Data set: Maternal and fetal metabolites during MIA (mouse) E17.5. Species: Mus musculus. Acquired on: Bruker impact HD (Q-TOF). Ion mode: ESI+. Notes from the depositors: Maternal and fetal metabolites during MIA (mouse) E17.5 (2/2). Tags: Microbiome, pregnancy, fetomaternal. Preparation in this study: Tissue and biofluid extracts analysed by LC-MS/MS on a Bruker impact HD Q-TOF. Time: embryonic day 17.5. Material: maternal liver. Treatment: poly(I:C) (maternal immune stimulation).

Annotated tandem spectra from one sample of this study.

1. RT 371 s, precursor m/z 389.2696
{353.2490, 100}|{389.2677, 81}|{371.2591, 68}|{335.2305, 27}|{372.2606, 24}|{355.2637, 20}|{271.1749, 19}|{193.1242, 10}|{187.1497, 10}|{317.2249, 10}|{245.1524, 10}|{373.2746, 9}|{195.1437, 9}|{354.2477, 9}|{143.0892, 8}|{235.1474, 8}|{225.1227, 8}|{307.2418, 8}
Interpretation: Ion formula C24H37O4+; adduct and structure open. Likely class: Steroids and steroid derivatives. Confidence 1.00.
Fragment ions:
  187.1497 C14H19+
  193.1242 C12H17O2+
  245.1524 C16H21O2+
  307.2418 C23H31+
  317.2249 C24H29+
  353.2490 C24H33O2+
  371.2591 C24H35O3+
  389.2677 C24H37O4+ precursor
Chance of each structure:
  0.04 3beta-Hydroxy-11-oxo-5beta-chol-8-en-24-oic Acid, CC(CCC(=O)O)C1CCC2C3=C(C(=O)CC21C)C1(C)CCC(O)CC1CC3 as [M+H]+
  0.04 3,12-Diketocholanic acid, CC(CCC(=O)O)C1CCC2C3CCC4CC(=O)CCC4(C)C3CC(=O)C12C as [M+H]+
  0.03 3beta,7alpha,12alpha-Trihydroxychol-5-en-24-oic Acid, CC(CCC(=O)O)C1CCC2C3C(O)C=C4CC(O)CCC4(C)C3CC(O)C12C as [M+H-H2O]+
  0.89 not listed

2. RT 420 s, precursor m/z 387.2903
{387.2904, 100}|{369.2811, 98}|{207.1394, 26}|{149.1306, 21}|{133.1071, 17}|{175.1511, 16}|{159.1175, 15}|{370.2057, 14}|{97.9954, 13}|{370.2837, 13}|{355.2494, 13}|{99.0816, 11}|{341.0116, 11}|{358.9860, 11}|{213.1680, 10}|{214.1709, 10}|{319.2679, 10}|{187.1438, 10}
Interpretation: Ion formula C25H39O3+; adduct and structure open. Confidence 0.94.
Fragment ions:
  99.0816 C6H11O+
  159.1175 C12H15+
  207.1394 C13H19O2+
  369.2811 C25H37O2+
  387.2904 C25H39O3+ precursor
Chance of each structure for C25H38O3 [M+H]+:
  0.15 CC1(C)CCCC2(C)C1CCC1(C)C2CC(O)C2(C)C(C=O)C(C=O)=CCC12
  0.04 Asperunguisin D, CC(C)C1CCC2(C)C1=CCC1(C)C2CC(O)C2(C)C(=O)C3OC3(C)CCC12
  0.81 not listed

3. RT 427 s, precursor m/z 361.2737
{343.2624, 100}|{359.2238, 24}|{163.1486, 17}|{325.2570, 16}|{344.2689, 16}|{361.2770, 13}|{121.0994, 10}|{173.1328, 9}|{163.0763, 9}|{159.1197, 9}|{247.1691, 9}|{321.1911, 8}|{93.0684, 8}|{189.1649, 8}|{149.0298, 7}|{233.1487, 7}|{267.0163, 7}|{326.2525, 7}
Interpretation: Ion formula C23H37O3+; adduct and structure open. Confidence 0.99.
Fragment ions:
  163.0763 C10H11O2+
  163.1486 C12H19+
  173.1328 C13H17+
  189.1649 C14H21+
  247.1691 C16H23O2+
  343.2624 C23H35O2+
  361.2770 C23H37O3+ precursor

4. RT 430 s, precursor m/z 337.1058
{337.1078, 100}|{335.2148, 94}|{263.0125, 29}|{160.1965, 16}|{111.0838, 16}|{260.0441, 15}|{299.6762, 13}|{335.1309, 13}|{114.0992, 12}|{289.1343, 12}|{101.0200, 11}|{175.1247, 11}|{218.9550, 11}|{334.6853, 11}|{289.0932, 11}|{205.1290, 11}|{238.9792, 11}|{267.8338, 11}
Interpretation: Unknown.

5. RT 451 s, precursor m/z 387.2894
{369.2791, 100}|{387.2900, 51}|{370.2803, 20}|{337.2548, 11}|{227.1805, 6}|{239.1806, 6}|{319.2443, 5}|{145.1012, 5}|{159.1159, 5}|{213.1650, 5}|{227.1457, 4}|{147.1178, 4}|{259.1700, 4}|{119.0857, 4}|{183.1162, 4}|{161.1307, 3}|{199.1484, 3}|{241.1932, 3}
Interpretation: Ion formula C25H39O3+; adduct and structure open. Confidence 1.00.
Fragment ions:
  145.1012 C11H13+
  147.1178 C11H15+
  159.1159 C12H15+
  213.1650 C16H21+
  227.1805 C17H23+
  239.1806 C18H23+
  259.1700 C17H23O2+
  319.2443 C24H31+
  337.2548 C24H33O+
  369.2791 C25H37O2+
  387.2900 C25H39O3+ precursor
